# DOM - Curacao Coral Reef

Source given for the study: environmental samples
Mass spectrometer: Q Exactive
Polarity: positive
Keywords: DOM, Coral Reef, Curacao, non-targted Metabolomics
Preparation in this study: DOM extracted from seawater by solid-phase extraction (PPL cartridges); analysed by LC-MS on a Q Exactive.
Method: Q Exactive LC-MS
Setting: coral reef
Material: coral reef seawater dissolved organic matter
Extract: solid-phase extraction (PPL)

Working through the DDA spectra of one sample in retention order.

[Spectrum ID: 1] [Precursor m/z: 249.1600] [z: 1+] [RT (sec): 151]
186.1280:3.08,
188.1439:4.07 (C13H18N+ (CH3NO2 lost)),
203.1187:2.49,
203.1547:2.02,
214.1226:7.96 (C14H16NO+ (H2O + NH3 lost)),
231.1164:5.79,
231.1493:100.00 (C14H19N2O+ (H2O lost)),
249.1595:48.22 (C14H21N2O2+ (precursor))
//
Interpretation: C14H21N2O2+; most likely C14H20N2O2 as [M+H]+. No structure assigned.

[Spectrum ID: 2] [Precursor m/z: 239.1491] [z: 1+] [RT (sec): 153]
89.0598:100.00 (C4H9O2+ (C6H14O4 lost)),
107.0704:2.19,
126.0914:3.73,
133.0859:42.58 (C6H13O3+ (C4H10O3 lost)),
151.0967:2.94,
177.1127:3.35,
195.1242:2.01,
203.1193:2.01,
221.0968:2.17,
221.1295:5.28
//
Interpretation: Ion formula C10H23O6+; adduct and structure open. Class: Organooxygen compounds. Possibly formed in the source.

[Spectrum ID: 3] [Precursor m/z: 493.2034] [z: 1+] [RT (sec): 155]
84.0445:4.17 (C4H6NO+),
96.0444:3.43,
98.0601:3.95,
126.0550:22.38 (C6H8NO2+),
138.0550:100.00 (C7H8NO2+),
144.0656:18.52 (C6H10NO3+),
168.0656:30.91 (C8H10NO3+),
186.0762:29.32 (C8H12NO4+),
204.0868:38.16 (C8H14NO5+),
290.1232:2.56
//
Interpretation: Ion formula C20H33N2O12+; adduct and structure open. Class: Organooxygen compounds.

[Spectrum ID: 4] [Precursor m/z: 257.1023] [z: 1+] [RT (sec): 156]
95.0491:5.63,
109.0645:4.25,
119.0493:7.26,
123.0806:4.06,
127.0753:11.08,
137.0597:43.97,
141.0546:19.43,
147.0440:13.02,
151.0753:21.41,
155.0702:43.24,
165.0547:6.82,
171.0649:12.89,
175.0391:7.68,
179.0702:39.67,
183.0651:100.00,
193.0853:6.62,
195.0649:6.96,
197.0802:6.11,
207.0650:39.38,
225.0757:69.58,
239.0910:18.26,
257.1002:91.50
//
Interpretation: No annotation.

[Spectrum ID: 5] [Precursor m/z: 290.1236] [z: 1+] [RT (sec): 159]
84.0446:3.99,
96.0444:6.11 (C5H6NO+ (C7H14O6 lost)),
97.0283:2.11,
98.0601:6.47 (C5H8NO+ (C7H12O6 lost)),
109.0285:3.22,
126.0550:16.10 (C6H8NO2+ (C6H12O5 lost)),
138.0550:100.00 (C7H8NO2+ (C5H12O5 lost)),
144.0656:20.67 (C6H10NO3+ (C6H10O4 lost)),
168.0656:17.11 (C8H10NO3+ (C4H10O4 lost)),
186.0762:10.33 (C8H12NO4+ (C4H8O3 lost))
//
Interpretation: Ion formula C12H20NO7+; adduct and structure open. Class: Organooxygen compounds.

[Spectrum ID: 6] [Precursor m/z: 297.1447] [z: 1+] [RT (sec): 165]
89.0599:9.99 (C4H9O2+),
110.0601:11.65 (C6H8NO+ (C8H13NO4 lost)),
124.0758:7.73 (C7H10NO+ (C7H11NO4 lost)),
125.0595:5.33 (C7H9O2+ (C7H12N2O3 lost)),
129.0547:5.57 (C6H9O3+ (C8H12N2O2 lost)),
152.0711:6.20 (C8H10NO2+ (C6H11NO3 lost)),
161.0955:5.00 (C11H13O+ (C3H8N2O4 lost)),
188.1069:11.72 (C12H14NO+ (C2H7NO4 lost)),
190.1227:21.68 (C12H16NO+ (C2H5NO4 lost)),
233.1291:55.42 (C13H17N2O2+ (CH2O2 + H2O lost)),
234.1125:10.60 (C13H16NO3+ (CH5NO2 lost)),
235.1096:6.65,
236.0923:5.14 (C12H14NO4+ (C2H7NO lost)),
251.1023:7.95 (C12H15N2O4+ (C2H6O lost)),
251.1393:11.24 (C13H19N2O3+ (CH2O2 lost)),
261.1232:11.00 (C14H17N2O3+ (2 H2O lost)),
262.1076:5.13 (C14H16NO4+ (H2O + NH3 lost)),
279.0972:10.78,
279.1343:37.96 (C14H19N2O4+ (H2O lost)),
279.1718:4.93,
280.1199:9.88,
297.1456:100.00 (C14H21N2O5+ (precursor))
//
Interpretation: Ion formula C14H21N2O5+; adduct and structure open.

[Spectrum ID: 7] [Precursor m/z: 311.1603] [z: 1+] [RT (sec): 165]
83.0493:4.39 (C5H7O+),
86.0966:16.61 (C5H12N+),
98.0601:3.17 (C5H8NO+),
124.0756:5.36 (C7H10NO+ (C8H13NO4 lost)),
138.0550:13.40 (C7H8NO2+ (C8H15NO3 lost)),
156.0655:4.54 (C7H10NO3+ (C8H13NO2 lost)),
177.1045:2.67,
179.1181:23.32 (C10H15N2O+ (C5H8O4 lost)),
248.0922:2.84 (C13H14NO4+ (C2H9NO lost)),
249.1245:3.29,
249.1600:16.19 (C14H21N2O2+ (CH2O3 lost)),
250.1079:4.57 (C13H16NO4+ (C2H7NO lost)),
265.1202:5.30,
265.1543:3.23 (C14H21N2O3+ (CH2O2 lost)),
275.1018:3.84,
275.1388:12.21 (C15H19N2O3+ (2 H2O lost)),
279.1347:3.08 (C14H19N2O4+ (CH4O lost)),
293.1128:13.87,
293.1502:18.98 (C15H21N2O4+ (H2O lost)),
294.0979:4.99,
294.1349:4.67,
311.1613:100.00 (C15H23N2O5+ (precursor))
//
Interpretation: Tentative composition C15H23N2O5+.

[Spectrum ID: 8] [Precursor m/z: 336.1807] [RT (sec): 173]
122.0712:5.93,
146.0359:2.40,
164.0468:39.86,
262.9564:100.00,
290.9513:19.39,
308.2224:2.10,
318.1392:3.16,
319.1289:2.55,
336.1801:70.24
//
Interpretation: Not annotated.

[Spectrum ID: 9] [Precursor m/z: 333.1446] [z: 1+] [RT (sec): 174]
95.0495:0.90,
118.0863:1.61 (C5H12NO2+),
171.0995:2.43,
200.0941:0.85,
213.1031:1.74 (C13H13N2O+ (C4H8O4 lost)),
227.1191:2.38,
228.0887:3.96 (C13H12N2O2+•),
229.0974:3.09 (C13H13N2O2+ (C4H8O3 lost)),
241.0975:5.97 (C14H13N2O2+ (C3H8O3 lost)),
242.1041:2.78,
255.1128:6.42 (C15H15N2O2+ (C2H6O3 lost)),
257.1285:1.48,
273.1241:1.98 (C15H17N2O3+ (C2H4O2 lost)),
283.1076:13.01 (C16H15N2O3+ (CH6O2 lost)),
287.1391:2.68 (C16H19N2O3+ (CH2O2 lost)),
289.1558:0.86,
301.1179:8.61 (C16H17N2O4+ (CH4O lost)),
315.1339:39.53 (C17H19N2O4+ (H2O lost)),
316.1095:0.89,
333.1458:100.00 (C17H21N2O5+ (precursor))
//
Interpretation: C17H21N2O5+; most likely C17H20N2O5 as [M+H]+. No structure assigned.

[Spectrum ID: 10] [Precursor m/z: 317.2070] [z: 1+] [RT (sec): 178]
84.0445:10.53 (C4H6NO+),
87.0440:1.18 (C4H7O2+),
88.0476:0.70,
97.0648:4.90 (C6H9O+),
98.0602:1.22 (C5H8NO+),
107.0856:0.65,
116.0705:18.07 (C5H10NO2+),
121.1014:0.76 (C9H13+ (C6H16N2O5 lost)),
130.0499:7.14 (C5H8NO3+ (C10H21NO2 lost)),
144.0655:1.40 (C6H10NO3+ (C9H19NO2 lost)),
145.0497:0.94 (C6H9O4+ (C9H20N2O lost)),
149.0966:0.75 (C10H13O+ (C5H16N2O4 lost)),
162.0761:10.24 (C6H12NO4+ (C9H17NO lost)),
177.0915:0.80,
180.1022:0.93,
212.1285:1.09 (C11H18NO3+ (C4H11NO2 lost)),
230.1387:1.75 (C11H20NO4+ (C4H9NO lost)),
258.1351:0.71,
282.1022:0.94,
299.1017:1.12,
299.1380:0.64,
317.2081:100.00 (C15H29N2O5+ (precursor))
//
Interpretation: Ion formula C15H29N2O5+; adduct and structure open.

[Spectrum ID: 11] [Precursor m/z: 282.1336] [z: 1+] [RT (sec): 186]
91.0541:6.32 (C7H7+ (C7H13NO5 lost)),
162.0914:4.34 (C10H12NO+ (C4H8O4 lost)),
176.1068:10.57 (C11H14NO+ (C3H6O4 lost)),
178.0855:3.18,
190.0857:5.92 (C11H12NO2+ (C3H8O3 lost)),
190.1223:2.71,
204.1018:22.56 (C12H14NO2+ (C2H6O3 lost)),
218.0813:3.63,
218.1172:5.55 (C13H16NO2+ (CH2O2 + H2O lost)),
222.1480:5.18,
232.0966:14.12 (C13H14NO3+ (CH6O2 lost)),
236.0905:3.03,
236.1279:14.12 (C13H18NO3+ (CH2O2 lost)),
236.1636:3.80,
246.1127:3.54,
250.0711:3.29,
250.1073:7.13 (C13H16NO4+ (CH4O lost)),
264.0870:9.48,
264.1228:100.00 (C14H18NO4+ (H2O lost)),
264.1624:4.95,
265.1184:2.99,
282.1339:97.68 (C14H20NO5+ (precursor))
//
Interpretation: C14H20NO5+; most likely C14H19NO5 as [M+H]+. No structure assigned.

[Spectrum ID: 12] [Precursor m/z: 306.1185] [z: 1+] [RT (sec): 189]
109.0649:7.63 (C7H9O+ (C5H11NO7 lost)),
115.0390:7.02 (C5H7O3+ (C7H13NO5 lost)),
135.0441:12.37 (C8H7O2+ (C4H13NO6 lost)),
151.0391:6.76 (C8H7O3+ (C4H13NO5 lost)),
153.0546:11.72 (C8H9O3+ (C4H11NO5 lost)),
163.0390:18.75 (C9H7O3+ (C3H13NO5 lost)),
169.0131:23.64,
169.0497:24.86 (C8H9O4+ (C4H11NO4 lost)),
178.1591:16.55,
179.0334:14.35 (C9H7O4+ (C3H13NO4 lost)),
181.0496:62.58 (C9H9O4+ (C3H11NO4 lost)),
190.0857:11.28 (C11H12NO2+ (CH8O6 lost)),
197.0442:19.28 (C9H9O5+ (C3H11NO3 lost)),
205.1098:6.82,
211.0600:17.47 (C10H11O5+ (C2H9NO3 lost)),
225.0394:100.00 (C10H9O6+ (C2H11NO2 lost)),
225.0760:7.15 (C11H13O5+ (CH7NO3 lost)),
243.0502:34.54 (C10H11O7+ (C2H9NO lost)),
257.0658:32.56 (C11H13O7+ (CH7NO lost)),
271.0818:8.29 (C12H15O7+ (H2O + NH3 lost)),
288.1240:24.44,
288.1610:13.91
//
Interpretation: Tentative composition C12H20NO8+.
Candidates for C12H16O8 [M+NH4]+, with the chance of each: 0.13 tetramethyl cyclobutane-1,2,3,4-tetracarboxylate, COC(=O)C1C(C(=O)OC)C(C(=O)OC)C1C(=O)OC | 0.04 COC(=O)CC1C(=O)OCC(C(=O)OC)C1C(=O)OC | 0.03 dimethyl 2-(4-methoxycarbonyl-2-oxooxolan-3-yl)butanedioate, COC(=O)CC(C(=O)OC)C1C(=O)OCC1C(=O)OC | 0.80 none of these

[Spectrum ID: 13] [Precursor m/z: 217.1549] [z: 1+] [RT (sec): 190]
84.0445:30.03 (C4H6NO+ (C6H15NO2 lost)),
88.1121:100.00 (C5H14N+ (C5H7NO3 lost)),
130.0499:17.72 (C5H8NO3+ (C5H13N lost)),
146.1175:2.47,
171.1492:19.57 (C9H19N2O+ (CH2O2 lost)),
200.1280:88.92 (C10H18NO3+ (NH3 lost)),
217.1548:20.24 (C10H21N2O3+ (precursor))
//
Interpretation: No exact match. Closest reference: Theanine, CCNC(=O)CCC(N)C(=O)O ([M+H]+ 175.1077), shifted by +42.0470 (+C3H6). So [M+H]+ of C10H20N2O3. The formula is firmer than the structure.

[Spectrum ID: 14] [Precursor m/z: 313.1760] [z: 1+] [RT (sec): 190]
81.0337:2.61 (C5H5O+),
99.0441:6.03 (C5H7O2+),
117.0544:3.17 (C5H9O3+ (C10H16N2O2 lost)),
135.0916:4.31 (C8H11N2+ (C7H14O5 lost)),
136.0995:5.56 (C8H12N2+•),
137.1073:27.29 (C8H13N2+ (C7H12O5 lost)),
149.1074:18.90 (C9H13N2+ (C6H12O5 lost)),
161.1074:37.13 (C10H13N2+ (C5H12O5 lost)),
173.1075:8.47,
179.1181:14.77 (C10H15N2O+ (C5H10O4 lost)),
191.1182:9.76 (C11H15N2O+ (C4H10O4 lost)),
199.1235:5.00 (C13H15N2+ (C2H10O5 lost)),
217.1343:3.24 (C13H17N2O+ (C2H8O4 lost)),
253.1549:10.33 (C13H21N2O3+ (C2H4O2 lost)),
267.1347:2.37 (C13H19N2O4+ (C2H6O lost)),
271.1653:16.74 (C13H23N2O4+ (C2H2O lost)),
277.1547:6.54 (C15H21N2O3+ (2 H2O lost)),
278.1018:2.65,
295.1277:3.49,
295.1651:36.33 (C15H23N2O4+ (H2O lost)),
296.1117:4.03,
313.1762:100.00 (C15H25N2O5+ (precursor))
//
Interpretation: C15H25N2O5+; most likely C15H24N2O5 as [M+H]+. No structure assigned.
Candidates for C15H24N2O5 [M+H]+, with the chance of each: 0.21 CC(=O)Nc1cc(C)c(C)cc1NCC(O)C(O)C(O)CO (in silico) | 0.79 none of these

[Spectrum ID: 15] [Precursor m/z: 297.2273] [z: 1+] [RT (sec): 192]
105.0697:2.02,
117.0910:31.35 (C6H13O2+ (C8H20O4 lost)),
119.0857:2.34,
131.1067:37.08 (C7H15O2+ (C7H18O4 lost)),
145.1017:2.05,
149.1172:100.00 (C7H17O3+ (C7H16O3 lost)),
161.0959:2.17,
191.1061:2.25,
233.0793:2.17,
234.1119:2.74,
237.1234:2.04,
252.1230:2.13,
279.1335:6.69,
280.1179:5.51,
297.2249:3.22 (C14H33O6+ (precursor))
//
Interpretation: Ion formula C14H33O6+; adduct and structure open.

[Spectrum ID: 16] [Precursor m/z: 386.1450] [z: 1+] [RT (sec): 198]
87.0442:31.67 (C4H7O2+),
89.0599:20.56 (C4H9O2+),
213.0916:16.43 (C14H13O2+ (C3H11NO7 lost)),
217.0868:16.89 (C13H13O3+ (C4H11NO6 lost)),
231.1020:17.50 (C14H15O3+ (C3H9NO6 lost)),
239.1491:16.80,
259.0968:34.96 (C15H15O4+ (C2H9NO5 lost)),
259.1320:17.10 (C16H19O3+ (CH5NO6 lost)),
277.1073:18.21 (C15H17O5+ (C2H7NO4 lost)),
287.0913:35.96 (C16H15O5+ (CH9NO4 lost)),
287.1275:30.88,
305.1023:48.07 (C16H17O6+ (CH7NO3 lost)),
305.1383:22.78,
315.0864:20.90 (C17H15O6+ (H9NO3 lost)),
323.1133:46.46 (C16H19O7+ (CH5NO2 lost)),
333.0965:52.59 (C17H17O7+ (2 H2O + NH3 lost)),
333.1335:35.86,
350.1232:20.19 (C17H20NO7+ (2 H2O lost)),
351.1079:100.00 (C17H19O8+ (H2O + NH3 lost)),
351.1448:46.00,
368.1326:30.76,
369.1165:64.06
//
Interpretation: Ion formula C17H24NO9+; adduct and structure open.

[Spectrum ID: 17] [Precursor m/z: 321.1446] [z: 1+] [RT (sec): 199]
83.0493:3.14 (C5H7O+),
95.0493:3.98 (C6H7O+),
99.0440:3.13 (C5H7O2+),
105.0702:4.38 (C8H9+),
131.0855:2.98 (C10H11+ (C6H10N2O5 lost)),
159.0805:4.22 (C11H11O+ (C5H10N2O4 lost)),
160.0757:10.51 (C10H10NO+ (C6H11NO4 lost)),
173.0957:3.53 (C12H13O+ (C4H8N2O4 lost)),
189.0575:9.25,
229.0968:5.92 (C13H13N2O2+ (C3H8O3 lost)),
243.1144:10.79,
261.1223:4.21,
271.1081:5.02 (C15H15N2O3+ (CH6O2 lost)),
275.1005:3.30,
275.1379:11.62,
277.1554:5.24 (C15H21N2O3+ (CO2 lost)),
289.1184:17.79 (C15H17N2O4+ (CH4O lost)),
303.0947:5.97,
303.1338:58.06 (C16H19N2O4+ (H2O lost)),
303.1711:3.88,
304.1193:4.06,
321.1447:100.00 (C16H21N2O5+ (precursor))
//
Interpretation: C16H21N2O5+; most likely C16H20N2O5 as [M+H]+. No structure assigned.
Candidates for C16H20N2O5 [M+H]+, with the chance of each: 0.07 O=C(O)CCCC(NCCc1c[nH]c2ccc(O)cc12)C(=O)O (in silico) | 0.03 COc1ccc2[nH]cc(CCNC(CCC(=O)O)C(=O)O)c2c1 | 0.90 none of these

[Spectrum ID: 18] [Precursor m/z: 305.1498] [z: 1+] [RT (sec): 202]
81.0701:3.12,
109.0649:2.78,
141.0909:3.08,
227.1189:2.10,
245.1286:40.99 (C14H17N2O2+ (C2H4O2 lost)),
255.1126:6.76 (C15H15N2O2+ (CH6O2 lost)),
258.0999:2.90,
259.1520:3.52,
273.1233:100.00 (C15H17N2O3+ (CH4O lost)),
287.1020:2.42,
287.1413:11.10,
305.1503:86.28 (C16H21N2O4+ (precursor))
//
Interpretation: C16H21N2O4+; most likely C16H20N2O4 as [M+H]+. No structure assigned.
Candidates for C16H20N2O4 [M+H]+, with the chance of each: 0.39 Tomaymycin, CC=C1CC2C(OC)Nc3cc(O)c(OC)cc3C(=O)N2C1 | 0.61 none of these

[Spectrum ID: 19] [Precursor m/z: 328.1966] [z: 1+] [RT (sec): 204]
89.0598:9.34 (C4H9O2+),
99.0441:100.00 (C5H7O2+),
112.0758:2.74,
115.0754:9.64 (C6H11O2+),
117.0546:27.91 (C5H9O3+),
126.0914:2.45,
133.0858:6.77 (C6H13O3+ (C7H17NO5 lost)),
161.0795:6.14,
184.0907:3.29,
205.1046:3.29,
226.1438:11.22 (C12H20NO3+ (CH10O5 lost)),
247.0959:3.81,
265.1023:3.68,
267.1385:2.49,
275.0866:3.64,
275.1239:3.15,
292.1132:3.42,
293.0965:7.34,
293.1326:2.65,
310.1234:7.08,
311.1124:7.15,
311.1620:3.25
//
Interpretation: C13H30NO8+; most likely C13H26O8 as [M+NH4]+. No structure assigned.

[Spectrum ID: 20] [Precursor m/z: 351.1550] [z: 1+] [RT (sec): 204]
87.0442:1.99 (C4H7O2+),
110.0602:2.35 (C6H8NO+),
136.0753:1.96 (C8H10NO+),
145.0496:2.87 (C6H9O4+),
164.0704:8.65 (C9H10NO2+ (C8H13NO4 lost)),
196.0968:4.67 (C10H14NO3+ (C7H9NO3 lost)),
214.0710:2.01 (C9H12NO5+ (C8H11NO lost)),
246.0986:2.93,
247.1094:2.97,
259.1064:2.97,
273.1223:3.11,
283.1075:2.13 (C16H15N2O3+ (CH8O3 lost)),
287.1331:2.19,
291.1327:2.06,
301.1181:10.33 (C16H17N2O4+ (CH6O2 lost)),
305.1517:2.82,
315.1322:4.91,
319.1284:9.78 (C16H19N2O5+ (CH4O lost)),
333.1031:2.98,
333.1443:28.86 (C17H21N2O5+ (H2O lost)),
334.1223:2.08,
351.1551:100.00 (C17H23N2O6+ (precursor))
//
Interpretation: Ion formula C17H23N2O6+; adduct and structure open.

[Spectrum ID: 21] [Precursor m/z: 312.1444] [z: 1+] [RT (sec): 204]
80.0496:8.55 (C5H6N+),
89.0598:17.18 (C4H9O2+),
95.0856:10.83 (C7H11+),
117.0546:100.00 (C5H9O3+ (C10H13NO3 lost)),
126.0551:8.89 (C6H8NO2+ (C9H14O4 lost)),
133.0858:26.95 (C6H13O3+ (C9H9NO3 lost)),
133.1010:9.13 (C10H13+ (C5H9NO6 lost)),
152.0708:8.25 (C8H10NO2+ (C7H12O4 lost)),
161.0812:9.47 (C7H13O4+ (C8H9NO2 lost)),
161.0962:18.79 (C11H13O+ (C4H9NO5 lost)),
175.1118:9.92 (C12H15O+ (C3H7NO5 lost)),
193.1221:16.46 (C12H17O2+ (C3H5NO4 lost)),
202.1222:10.48 (C13H16NO+ (C2H6O5 lost)),
220.1332:15.88 (C13H18NO2+ (C2H4O4 lost)),
248.1280:25.15 (C14H18NO3+ (CH2O2 + H2O lost)),
266.1387:71.44 (C14H20NO4+ (CH2O2 lost)),
267.1442:65.72,
276.1236:15.67 (C15H18NO4+ (2 H2O lost)),
294.0974:13.90,
294.1340:24.06 (C15H20NO5+ (H2O lost)),
295.1214:11.13,
312.1451:95.70 (C15H22NO6+ (precursor))
//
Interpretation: C15H22NO6+; most likely C15H21NO6 as [M+H]+. No structure assigned.
Candidates for C15H21NO6 [M+H]+, with the chance of each: 0.10 Domoic acid, CC(=CC=CC(C)C(=O)O)C1CNC(C(=O)O)C1CC(=O)O | 0.90 none of these

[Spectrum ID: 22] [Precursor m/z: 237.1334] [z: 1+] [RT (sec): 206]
87.0441:22.00 (C4H7O2+ (C6H14O4 lost)),
89.0597:12.96 (C4H9O2+ (C6H12O4 lost)),
99.0440:100.00 (C5H7O2+ (C5H14O4 lost)),
103.0389:3.28,
117.0545:6.09 (C5H9O3+ (C5H12O3 lost)),
131.0702:5.76 (C6H11O3+ (C4H10O3 lost)),
133.0857:4.28 (C6H13O3+ (C4H8O3 lost)),
177.0903:2.62,
205.1072:7.08 (C9H17O5+ (CH4O lost)),
219.1494:3.12
//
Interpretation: C10H21O6+; most likely C10H20O6 as [M+H]+. No structure assigned.
Candidates for C10H20O6 [M+H]+, with the chance of each: 0.07 methyl 3-[2-[2-(2-hydroxyethoxy)ethoxy]ethoxy]propanoate, COC(=O)CCOCCOCCOCCO | 0.04 COCCOC(=O)CCOCCOCCO (in silico) | 0.89 none of these

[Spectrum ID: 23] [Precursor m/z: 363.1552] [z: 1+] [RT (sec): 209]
229.0981:6.25 (C13H13N2O2+ (C5H10O4 lost)),
230.1039:2.20,
257.0929:6.21 (C14H13N2O3+ (C4H10O3 lost)),
271.1081:3.45,
281.0899:3.14,
299.0998:2.13,
303.1340:32.25 (C16H19N2O4+ (C2H4O2 lost)),
313.1192:2.31,
316.1050:2.78,
331.1287:100.00 (C17H19N2O5+ (CH4O lost)),
345.1034:2.23,
345.1432:6.22,
363.1552:57.28 (C18H23N2O6+ (precursor))
//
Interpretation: C18H23N2O6+; most likely C18H22N2O6 as [M+H]+. No structure assigned.

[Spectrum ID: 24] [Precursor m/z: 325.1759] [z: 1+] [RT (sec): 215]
124.0757:7.34 (C7H10NO+),
145.1010:1.57 (C11H13+ (C5H12N2O5 lost)),
173.0960:1.82 (C12H13O+ (C4H12N2O4 lost)),
179.1178:35.11 (C10H15N2O+ (C6H10O4 lost)),
180.1253:1.88,
215.1200:5.04,
216.1255:1.66,
251.1393:10.42 (C13H19N2O3+ (C3H6O2 lost)),
261.1161:2.09,
263.1754:32.69 (C15H23N2O2+ (CH2O3 lost)),
266.1624:8.61 (C14H22N2O3+•),
275.1389:2.23 (C15H19N2O3+ (CH6O2 lost)),
279.1317:2.63,
289.1054:1.80,
289.1545:15.95 (C16H21N2O3+ (2 H2O lost)),
293.1133:5.92,
293.1500:1.65 (C15H21N2O4+ (CH4O lost)),
307.1275:5.57,
307.1653:12.10 (C16H23N2O4+ (H2O lost)),
308.1131:3.02,
310.1523:7.97 (C15H22N2O5+•),
325.1762:100.00 (C16H25N2O5+ (precursor))
//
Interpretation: Ion formula C16H25N2O5+; adduct and structure open.

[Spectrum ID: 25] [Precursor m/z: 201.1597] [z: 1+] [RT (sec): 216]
81.0699:4.50 (C6H9+ (C4H12N2O2 lost)),
83.0494:3.49,
93.0701:3.49,
95.0856:9.74 (C7H11+ (C3H10N2O2 lost)),
97.0648:3.61,
99.0439:4.63 (C5H7O2+ (C5H14N2 lost)),
109.0647:3.53,
109.1011:7.77 (C8H13+ (C2H8N2O2 lost)),
113.1073:37.55 (C6H13N2+ (C4H8O2 lost)),
114.0914:100.00 (C6H12NO+ (C4H9NO lost)),
121.1011:8.26 (C9H13+ (CH8N2O2 lost)),
123.0440:3.90,
123.0802:6.74 (C8H11O+ (C2H10N2O lost)),
125.0597:4.26,
131.1179:29.86 (C6H15N2O+ (C4H6O lost)),
137.0958:5.17 (C9H13O+ (CH8N2O lost)),
139.1115:3.34,
141.0546:5.95,
151.0390:6.01,
165.0909:4.89,
183.1013:4.69,
201.1611:8.11 (C10H21N2O2+ (precursor))
//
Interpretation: C10H21N2O2+; most likely C10H20N2O2 as [M+H]+. No structure assigned.
